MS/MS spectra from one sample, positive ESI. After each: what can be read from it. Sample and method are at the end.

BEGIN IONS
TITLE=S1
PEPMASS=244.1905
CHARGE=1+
67.0550 5 C5H7+
69.0705 7 C5H9+
81.0704 8 C6H9+
83.0860 11 C6H11+
93.0703 9 C7H9+
107.0855 6 C8H11+
121.1012 5 C9H13+
149.1325 34 C11H17+
159.1169 6 C12H15+
166.1591 25 C11H20N+
167.1429 16 C11H19O+
184.1698 5 C11H22NO+
212.1644 100 C12H22NO2+
213.1680 6
END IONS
Likely formula C13H25NO3 ([M+H]+, ion C13H26NO3+). Likely class: Fatty Acyls. Confidence 0.99. Eluted at 4.8 min.

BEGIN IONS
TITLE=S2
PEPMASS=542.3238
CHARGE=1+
59.9395 1
60.0816 4
74.9714 1
86.0970 21 C5H12N+
101.0242 1
104.1074 83 C5H14NO+
124.9998 8 C2H6O4P+
184.0734 100 C5H15NO4P+
185.0768 2
258.1091 2
258.2568 1
542.3232 8 C28H49NO7P+ (precursor)
END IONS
Level 3: LPC 20:5 | C28H48NO7P | [M+H]+. Eluted at 5.2 min.

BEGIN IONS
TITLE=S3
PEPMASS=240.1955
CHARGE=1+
55.0550 12 C4H7+
67.0550 15 C5H7+
69.0705 22 C5H9+
81.0705 29 C6H9+
83.0861 23 C6H11+
95.0860 47 C7H11+
97.1016 19 C7H13+
107.0856 13 C8H11+
121.1012 29 C9H13+
138.1277 18 C9H16N+
152.1437 13 C10H18N+
177.1638 26 C13H21+
194.1906 75 C13H24N+
240.1959 100 C14H26NO2+ (precursor)
END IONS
Composition C14H26NO2+; not identified further. Confidence 1.00. Eluted at 5.5 min.
Structure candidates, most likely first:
- 14-amino-14-oxotetradecanoic acid, NC(=O)CCCCCCCCCCCCC(=O)O as [M+H-H2O]+ (in silico) (11%)
- azacyclopentadecane-2,15-dione, O=C1CCCCCCCCCCCCC(=O)N1 as [M+H]+ (9%)
- 13-cyanotridecanoic acid, N#CCCCCCCCCCCCCC(=O)O as [M+H]+ (5%)
- other (75%)

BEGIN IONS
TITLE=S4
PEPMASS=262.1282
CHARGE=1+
72.0815 55 C4H10N+
82.9455 15
84.0814 28 C5H10N+
85.0292 37 C4H5O2+
97.0290 16 C5H5O2+
102.0918 16 C5H12NO+
118.0864 57 C5H12NO2+
130.0861 23 C6H12NO2+
135.0029 15
198.1125 34 C10H16NO3+
216.1233 100 C10H18NO4+
234.1332 15 C10H20NO5+
244.1181 86 C11H18NO5+
262.1285 92 C11H20NO6+ (precursor)
END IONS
Tentative composition C11H20NO6+. Likely class: Carboxylic acids and derivatives. Confidence 0.76. Eluted at 0.3 min.
Structure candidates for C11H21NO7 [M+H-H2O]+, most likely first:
- N-(1-Deoxy-1-fructosyl)valine, CC(C)C(NCC1(O)OC(CO)C(O)C1O)C(=O)O (18%)
- CC(C)C(NCC(=O)C(O)C(O)C(O)CO)C(=O)O (6%)
- other (76%)

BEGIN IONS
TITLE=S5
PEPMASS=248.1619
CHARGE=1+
50.9022 4
60.9148 3
80.0264 4 C5H4O+•
84.9606 4
124.0870 16
142.9624 4
248.1623 100 C13H23NNaO2+ (precursor)
END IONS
Composition C13H23NNaO2+; not identified further. This ion alone may not settle the call. Confidence 0.98. Eluted at 4.4 min.

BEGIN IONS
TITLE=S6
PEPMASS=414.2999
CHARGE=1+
76.0400 60 C2H6NO2+
81.0704 54 C6H9+
119.0857 27 C9H11+
135.1169 29 C10H15+
147.1167 28 C11H15+
149.1324 28 C11H17+
158.0814 34 C7H12NO3+ (piece *C(C)CCC(=O)NCC(=O)O)
161.1325 42 C12H17+
175.1477 28 C13H19+
201.1638 30 C15H21+
215.1793 28 C16H23+
321.2567 40
339.2682 55 C24H35O+
414.3003 100 C26H40NO3+ (precursor)
END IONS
Neutral formula C26H43NO5 ([M+H-2H2O]+); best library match Glycoursodeoxycholic acid, SMILES CC(CCC(=O)NCC(=O)O)C1CCC2C3C(O)CC4CC(O)CCC4(C)C3CCC12C. (Lipids and lipid-like molecules / Steroids and steroid derivatives). Eluted at 4.6 min.

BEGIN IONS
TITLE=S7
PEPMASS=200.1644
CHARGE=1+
67.0549 29 C5H7+
69.0706 12 C5H9+
71.0499 14 C4H7O+
81.0705 84 C6H9+
83.0860 13 C6H11+
85.0654 48 C5H9O+
95.0860 100 C7H11+
105.0699 11 C8H9+
119.0856 12 C9H11+
147.1165 35 C11H15+
165.1274 24 C11H17O+
182.1539 16 C11H20NO+
183.1384 15 C11H19O2+
200.1644 13 C11H22NO2+ (precursor)
END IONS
Composition C11H22NO2+; not identified further. Confidence 0.96. Eluted at 3.8 min.

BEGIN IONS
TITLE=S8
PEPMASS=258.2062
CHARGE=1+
81.0706 9 C6H9+
83.0861 8 C6H11+
95.0860 11 C7H11+
97.1017 7 C7H13+
107.0858 10 C8H11+
121.1015 6 C9H13+
140.0679 23
141.0721 10
163.1482 26 C12H19+
173.1320 10 C13H17+
180.1745 27 C12H22N+
181.1593 10 C12H21O+
226.1802 100 C13H24NO2+
227.1834 7
END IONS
Likely formula C14H27NO3 ([M+H]+, ion C14H28NO3+). Likely class: Fatty Acyls. Confidence 0.96. Eluted at 5.2 min.
Structure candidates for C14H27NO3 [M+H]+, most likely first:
- COC(=O)CCCCCCCCCCCC(N)=O (in silico) (9%)
- 14-amino-14-oxotetradecanoic acid, NC(=O)CCCCCCCCCCCCC(=O)O (in silico) (3%)
- other (88%)

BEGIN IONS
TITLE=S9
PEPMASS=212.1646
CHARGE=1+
67.0550 14 C5H7+
69.0706 43 C5H9+
81.0703 41 C6H9+
83.0861 40 C6H11+
93.0704 32 C7H9+
95.0860 13 C7H11+
97.0652 14 C6H9O+
100.0761 13 C5H10NO+
107.0860 29 C8H11+
149.1323 64 C11H17+
166.1592 90 C11H20N+
167.1429 21 C11H19O+
184.1697 13 C11H22NO+
212.1644 100 C12H22NO2+ (precursor)
END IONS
Composition C12H22NO2+; not identified further. Confidence 1.00. Eluted at 3.9 min.
Structure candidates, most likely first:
- azacyclotridecane-2,13-dione, O=C1CCCCCCCCCCC(=O)N1 as [M+H]+ (16%)
- 12-amino-12-oxododecanoic acid, NC(=O)CCCCCCCCCCC(=O)O as [M+H-H2O]+ (in silico) (9%)
- other (75%)

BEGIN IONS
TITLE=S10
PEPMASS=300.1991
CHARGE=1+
67.0550 15 C5H7+
69.0706 17 C5H9+
79.0549 29 C6H7+
81.0703 35 C6H9+
93.0704 45 C7H9+
95.0860 21 C7H11+
107.0859 37 C8H11+
121.1014 32 C9H13+
135.0804 17 C9H11O+
139.0751 14 C8H11O2+
161.1317 17
163.1481 100 C12H19+
187.1482 14 C14H19+
283.1712 43
END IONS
Composition C16H30NO2S+; not identified further. Confidence 0.93. Eluted at 4.9 min.

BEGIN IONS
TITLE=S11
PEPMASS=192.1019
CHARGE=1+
52.0478 2
58.0660 4 C3H8N+
62.0817 2
62.9661 3
84.9604 6
105.0706 3 C8H9+
133.0647 17 C9H9O+
192.1019 100 C11H14NO2+ (precursor)
END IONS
Composition C11H14NO2+; not identified further. Confidence 0.95. Eluted at 2.1 min.

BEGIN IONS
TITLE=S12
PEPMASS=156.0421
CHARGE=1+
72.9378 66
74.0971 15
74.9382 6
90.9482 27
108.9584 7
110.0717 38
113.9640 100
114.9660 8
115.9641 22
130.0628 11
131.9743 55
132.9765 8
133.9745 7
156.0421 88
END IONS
No confident match or formula. Eluted at 0.6 min.

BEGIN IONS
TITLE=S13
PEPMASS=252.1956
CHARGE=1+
81.0705 16 C6H9+
93.0704 25 C7H9+
95.0858 20 C7H11+
107.0860 26 C8H11+
119.0857 38 C9H11+
121.1013 38 C9H13+
125.0599 29 C7H9O2+
133.1012 44 C10H13+
137.0962 49 C9H13O+
189.1637 23 C14H21+
199.1480 32 C15H19+
217.1588 45 C15H21O+
235.1692 100 C15H23O2+
252.1960 47 C15H26NO2+ (precursor)
END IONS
Composition C15H26NO2+; not identified further. Confidence 0.99. Eluted at 5.5 min.

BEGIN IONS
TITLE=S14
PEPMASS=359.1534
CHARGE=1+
135.0033 50 C2H3N2O5+
136.0370 17 C5H7NNaO2+
164.9199 8
169.9853 14
179.0790 16 C7H12N2NaO2+
185.9607 7
191.0403 100
191.0769 47 C5H11N4O4+
204.0859 6
212.9748 14
214.0063 15
221.1016 27
239.1109 27
240.0949 20
END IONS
Likely formula C12H24N4O7 ([M+Na]+, ion C12H24N4NaO7+). This ion alone may not settle the call. Confidence 0.92. Eluted at 0.3 min.

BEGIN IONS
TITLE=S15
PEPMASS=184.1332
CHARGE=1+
69.0706 39 C5H9+
81.0705 34 C6H9+
84.9603 28
93.0703 39 C7H9+
97.0652 16 C6H9O+
97.1017 34 C7H13+
107.0859 15 C8H11+
121.1014 100 C9H13+
125.0236 20
138.1279 48 C9H16N+
139.1116 37 C9H15O+
149.0962 16 C10H13O+
156.1386 17 C9H18NO+
184.1333 70 C10H18NO2+ (precursor)
END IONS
Composition C10H18NO2+; not identified further. Confidence 1.00. Eluted at 3.9 min.
Structure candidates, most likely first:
- azacycloundecane-2,11-dione, O=C1CCCCCCCCC(=O)N1 as [M+H]+ (8%)
- 10-amino-10-oxodecanoic acid, NC(=O)CCCCCCCCC(=O)O as [M+H-H2O]+ (5%)
- other (87%)

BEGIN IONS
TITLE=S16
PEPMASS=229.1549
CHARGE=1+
60.0816 5 C3H10N+
67.0356 1
70.0658 44 C4H8N+
71.0689 1
75.0831 1
80.9484 3
90.9770 2
132.0655 9 C5H10NO3+
142.0864 17 C7H12NO2+
148.8244 1
169.0815 1
169.9860 8
170.9895 1
229.1547 100 C11H21N2O3+ (precursor)
END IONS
Composition C11H21N2O3+; not identified further. Confidence 0.99. Eluted at 0.3 min.
Structure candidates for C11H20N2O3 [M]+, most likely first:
- Tmap, CC(C(=O)N1CCCC1C(=O)[O-])[N+](C)(C)C (30%)
- other (70%)

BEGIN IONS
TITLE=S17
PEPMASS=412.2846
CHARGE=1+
76.0400 59 C2H6NO2+
107.0861 15 C8H11+
145.1013 14 C11H13+
158.0812 35 C7H12NO3+
159.1166 20 C12H15+
199.1481 20 C15H19+
209.1324 47 C16H17+
211.1482 16 C16H19+
213.1637 27 C16H21+
227.1429 36 C16H19O+
227.1783 20
319.2416 63
337.2527 100 C24H33O+
412.2846 95 C26H38NO3+ (precursor)
END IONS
Likely formula C26H41NO5 ([M+H-2H2O]+, ion C26H38NO3+). Likely class: Steroids and steroid derivatives. Confidence 0.90. Eluted at 4.5 min.

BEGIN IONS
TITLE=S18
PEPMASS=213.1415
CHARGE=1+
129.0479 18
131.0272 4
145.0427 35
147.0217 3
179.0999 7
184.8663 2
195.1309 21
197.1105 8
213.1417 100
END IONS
No confident match or formula. Eluted at 3.6 min.

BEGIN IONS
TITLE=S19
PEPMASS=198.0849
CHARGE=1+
80.9485 77
82.9456 36
83.0611 4 C4H7N2+
95.0610 4 C5H7N2+
110.0717 7 C5H8N3+
137.0687 12 C5H10N2NaO+
138.0527 72 C5H9NNaO2+
152.0818 4
153.0635 80 C5H10N2NaO2+
155.0790 19 C5H12N2NaO2+
179.0906 22
180.0747 13 C6H11N3NaO2+
181.0586 38 C6H10N2NaO3+
198.0852 100 C6H13N3NaO3+ (precursor)
END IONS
[M+Na]+ of C6H13N3O3: Citrulline, NC(=O)NCCCC(N)C(=O)O. Likely class: Carboxylic acids and derivatives. Confidence 0.95. Eluted at 0.4 min.
Structure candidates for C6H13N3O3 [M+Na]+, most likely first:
- Citrulline, NC(=O)NCCCC(N)C(=O)O (95%)
- other (5%)

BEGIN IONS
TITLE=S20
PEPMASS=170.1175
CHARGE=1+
55.0551 39 C4H7+
67.0550 23 C5H7+
79.0549 39 C6H7+
81.0705 13 C6H9+
83.0862 62 C6H11+
93.0705 23 C7H9+
97.1017 100 C7H13+
107.0859 87 C8H11+
124.1123 44 C8H14N+
125.0963 80 C8H13O+
135.0805 40 C9H11O+
142.1227 29
153.0910 14 C9H13O2+
170.1175 60 C9H16NO2+ (precursor)
END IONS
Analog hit: Azelaic acid | O=C(O)CCCCCCCC(=O)O | [M+H-H2O]+ | delta -0.9840 | +HN -O. That gives C9H16NO2+. The link is tentative. Eluted at 3.4 min.

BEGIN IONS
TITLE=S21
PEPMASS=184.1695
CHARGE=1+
57.0707 20 C4H9+
69.0706 60 C5H9+
83.0861 72 C6H11+
84.9603 68
97.0652 20 C6H9O+
100.0761 29 C5H10NO+
107.0860 21 C8H11+
109.1015 25 C8H13+
111.0807 26 C7H11O+
121.1013 25 C9H13+
149.1323 100 C11H17+
162.0073 26
167.1428 66 C11H19O+
184.1695 89 C11H22NO+ (precursor)
END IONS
Composition C11H22NO+; not identified further. Confidence 0.99. Eluted at 4.8 min.
Structure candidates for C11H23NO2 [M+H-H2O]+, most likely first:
- 3-hydroxyundecanamide, CCCCCCCCC(O)CC(N)=O (23%)
- other (77%)

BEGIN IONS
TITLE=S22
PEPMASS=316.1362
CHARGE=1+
143.0316 49 C4H8NaO4+
154.0835 5 C6H13NNaO2+
196.0945 73 C8H15NNaO3+
197.0981 5
201.0603 7
202.0693 4 C6H13NNaO5+
214.9625 11
218.1150 5
236.1260 7 C11H19NNaO3+
254.1357 5
272.1461 4
280.1158 4
298.1270 6 C12H21NNaO6+
316.1367 100 C12H23NNaO7+ (precursor)
END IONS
Likely formula C12H23NO7 ([M+Na]+, ion C12H23NNaO7+). Likely class: Carboxylic acids and derivatives. Confidence 0.97. Eluted at 0.4 min.
Structure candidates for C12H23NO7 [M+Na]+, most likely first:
- CCC(C)C(NC(C=O)C(O)C(O)C(O)CO)C(=O)O (in silico) (13%)
- CC(C)CC(NC(C=O)C(O)C(O)C(O)CO)C(=O)O (13%)
- CC(C)CC(NC1OC(CO)C(O)C(O)C1O)C(=O)O (3%)
- other (71%)

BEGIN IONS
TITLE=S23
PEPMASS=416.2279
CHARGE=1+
59.0404 2
68.8931 3
81.0707 7 C6H9+
84.0815 5 C5H10N+
89.0602 7 C4H9O2+
102.0917 5 C5H12NO+
123.1171 30 C9H15+
145.0496 19 C6H9O4+
202.1074 100 C9H16NO4+
203.1105 4
284.8286 4
384.3450 4
416.2265 30 C20H34NO8+ (precursor)
END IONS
Likely formula C20H33NO8 ([M+H]+, ion C20H34NO8+). Confidence 0.91. Eluted at 2.7 min.
Structure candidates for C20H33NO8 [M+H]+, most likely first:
- COC(=O)CCC(=O)OC1CC(C)(C)N(CCOC(=O)CCC(=O)O)C(C)(C)C1 (in silico) (21%)
- other (79%)

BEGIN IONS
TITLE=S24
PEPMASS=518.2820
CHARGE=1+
62.0484 5
86.0969 76 C5H12N+
128.0212 4
155.1170 5
173.1286 53 C8H17N2O2+
183.1138 5 C9H15N2O2+
196.8380 5
201.1232 100 C9H17N2O3+
203.1391 14 C9H19N2O3+
204.1446 5
229.1191 26 C10H17N2O4+
298.1393 47
316.1497 20
411.2231 13
END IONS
Likely formula C22H39N5O9 ([M+H]+, ion C22H40N5O9+). Confidence 0.99. Eluted at 2.7 min.

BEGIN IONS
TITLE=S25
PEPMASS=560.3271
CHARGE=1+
69.0343 13 C4H5O+
83.0499 7 C5H7O+
86.0969 6
87.0447 34 C4H7O2+
89.0602 100 C4H9O2+
99.0446 29 C5H7O2+
111.0444 19 C6H7O2+
125.0600 10 C7H9O2+
131.0706 6 C6H11O3+
133.0860 47 C6H13O3+
155.0703 20 C8H11O3+
177.1121 10 C8H17O4+
305.1595 6 C14H25O7+
543.3028 7 C24H47O13+
END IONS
Likely formula C24H46O13 ([M+NH4]+, ion C24H50NO13+). Confidence 0.98. Eluted at 2.8 min.

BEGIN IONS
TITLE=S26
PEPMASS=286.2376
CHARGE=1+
67.0550 10 C5H7+
69.0706 9 C5H9+
81.0706 10 C6H9+
95.0860 14 C7H11+
109.1015 12 C8H13+
121.1013 14 C9H13+
135.1169 11 C10H15+
138.1284 6 C9H16N+
152.1438 8 C10H18N+
191.1793 11 C14H23+
208.2061 18 C14H26N+
209.1898 11 C14H25O+
254.2113 100 C15H28NO2+
255.2142 8
END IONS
Likely formula C16H31NO3 ([M+H]+, ion C16H32NO3+). Confidence 0.96. Eluted at 5.9 min.

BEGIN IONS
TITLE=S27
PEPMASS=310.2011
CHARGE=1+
60.0815 6 C3H10N+
67.0549 1
79.0549 4 C6H7+
85.0290 100 C4H5O2+
86.0324 3
93.0703 7 C7H9+
107.0855 2
121.1015 12 C9H13+
131.0856 2
144.1022 2
149.0962 5 C10H13O+
156.0769 1
251.1276 5 C14H19O4+
310.2011 28 C17H28NO4+ (precursor)
END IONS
CAR 10:3, C17H27NO4, [M+H]+; acylcarnitine by its class-specific fragments. Eluted at 3.9 min.

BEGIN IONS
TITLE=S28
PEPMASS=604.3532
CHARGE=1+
69.0341 12 C4H5O+
73.0289 5 C3H5O2+
83.0497 7 C5H7O+
87.0446 35 C4H7O2+
89.0602 100 C4H9O2+
99.0445 29 C5H7O2+
111.0443 17 C6H7O2+
125.0600 8 C7H9O2+
133.0860 56 C6H13O3+
155.0703 19 C8H11O3+
173.0808 5 C8H13O4+
177.1119 15 C8H17O4+
195.1225 4 C8H19O5+
199.0961 5 C10H15O4+
END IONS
Likely formula C26H50O14 ([M+NH4]+, ion C26H54NO14+). Confidence 0.96. Eluted at 2.9 min.

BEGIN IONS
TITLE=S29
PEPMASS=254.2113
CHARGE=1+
67.0549 16 C5H7+
69.0707 26 C5H9+
81.0704 20 C6H9+
83.0860 21 C6H11+
95.0860 32 C7H11+
97.1015 15 C7H13+
109.1016 27 C8H13+
121.1014 23 C9H13+
135.1169 19 C10H15+
138.1274 15 C9H16N+
152.1433 18 C10H18N+
191.1794 16 C14H23+
208.2057 41 C14H26N+
254.2114 100 C15H28NO2+ (precursor)
END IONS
Composition C15H28NO2+; not identified further. Confidence 0.99. Eluted at 5.9 min.

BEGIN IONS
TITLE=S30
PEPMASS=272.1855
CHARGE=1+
56.0502 4 C3H6N+
58.0659 100 C3H8N+
81.0704 9 C6H9+
84.0813 11 C5H10N+
102.0554 15 C4H8NO2+
109.1012 4 C8H13+
115.0392 8 C5H7O3+
123.1171 30 C9H15+
140.1432 9 C9H18N+
154.1229 6 C9H16NO+
173.1171 4 C9H17O3+
192.9114 4
256.1541 4 C13H22NO4+
272.1856 92 C14H26NO4+ (precursor)
END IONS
Likely formula C14H25NO4 ([M+H]+, ion C14H26NO4+). Likely class: Fatty Acyls. Confidence 0.94. Eluted at 2.2 min.
Structure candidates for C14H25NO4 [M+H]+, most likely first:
- COC(=O)CCC(=O)OC1CC(C)(C)NC(C)(C)C1 (25%)
- CC1(C)CC(OC(=O)CCCC(=O)O)CC(C)(C)N1 (23%)
- CC(CC(=O)OC1CC(C)(C)NC(C)(C)C1)C(=O)O (4%)
- other (48%)

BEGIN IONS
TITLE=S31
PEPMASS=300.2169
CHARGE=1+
57.0706 4
71.0864 5 C5H11+
95.0650 2
100.0760 10 C5H10NO+
118.0341 2
128.0707 100 C6H10NO2+
129.0736 2
142.0864 24 C7H12NO2+
158.1177 5 C8H16NO2+
188.0917 48 C8H14NO4+
188.1740 2
254.2112 10 C15H28NO2+
300.2170 34 C16H30NO4+ (precursor)
END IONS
Likely formula C16H29NO4 ([M+H]+, ion C16H30NO4+). Likely class: Carboxylic acids and derivatives. Confidence 0.99. Eluted at 4.2 min.
Structure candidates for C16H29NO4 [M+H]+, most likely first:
- 4-(2-ethylhexoxy)-4-oxo-2-pyrrolidin-1-ylbutanoic acid, CCCCC(CC)COC(=O)CC(C(=O)O)N1CCCC1 (22%)
- CCCCC(CC)COC(=O)CCN1CCCC1C(=O)O (in silico) (8%)
- other (70%)

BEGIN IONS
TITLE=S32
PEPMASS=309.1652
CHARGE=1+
84.0449 24 C4H6NO+
84.0814 83 C5H10N+
126.0551 25 C6H8NO2+
128.0708 91 C6H10NO2+
130.0500 100 C5H8NO3+
130.0865 36 C6H12NO2+
147.0763 67 C5H11N2O3+
148.0038 25
148.0426 79
190.0142 41
208.0613 26
225.1235 35 C11H17N2O3+
273.1448 30 C12H21N2O5+
274.0356 25
END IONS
Likely formula C12H24N2O7 ([M+H]+, ion C12H25N2O7+). Likely class: Carboxylic acids and derivatives. Confidence 0.97. Eluted at 0.4 min.
Structure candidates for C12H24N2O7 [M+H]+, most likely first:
- fructosyl-lysine, NC(CCCCNCC(=O)C(O)C(O)C(O)CO)C(=O)O (31%)
- NCCCCC(NCC1(O)OC(CO)C(O)C1O)C(=O)O (5%)
- NCCCCC(NCC(=O)C(O)C(O)C(O)CO)C(=O)O (5%)
- other (59%)

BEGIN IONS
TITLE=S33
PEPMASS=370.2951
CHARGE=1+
60.0816 11 C3H10N+
63.9114 6
85.0290 100 C4H5O2+
159.0697 7
370.2959 28 C21H40NO4+ (precursor)
END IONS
Composition C21H40NO4+; not identified further. Confidence 0.99. Eluted at 5.7 min.

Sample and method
Source: Rattus norvegicus
MS platform: Q Exactive
Preparation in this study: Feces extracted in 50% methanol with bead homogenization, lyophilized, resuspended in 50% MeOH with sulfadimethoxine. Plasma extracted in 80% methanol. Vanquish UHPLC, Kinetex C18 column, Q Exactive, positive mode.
Extract: methanol-water methanol-water (4:1)
Material: blood plasma
Strain: Sprague Dawley
Latitude and longitude as deposited: 42.06 N, 87.67 W
Sleep: ad libitum
Method: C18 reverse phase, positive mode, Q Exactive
Treatment: control diet
Time: time point 4
Study: ONR Primary - Stool and Plasma
